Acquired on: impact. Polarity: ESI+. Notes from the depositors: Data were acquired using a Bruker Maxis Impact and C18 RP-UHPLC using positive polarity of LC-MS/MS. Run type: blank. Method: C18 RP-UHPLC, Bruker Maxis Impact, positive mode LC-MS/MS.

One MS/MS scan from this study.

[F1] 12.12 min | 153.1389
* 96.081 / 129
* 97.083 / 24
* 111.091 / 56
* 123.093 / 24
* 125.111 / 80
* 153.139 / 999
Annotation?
Ion formula C9H17N2+; adduct and structure open. Confidence 1.00.
Peaks: 153.139 = C9H17N2+ precursor | 111.091 = C6H11N2+ | 96.081 = C6H10N+
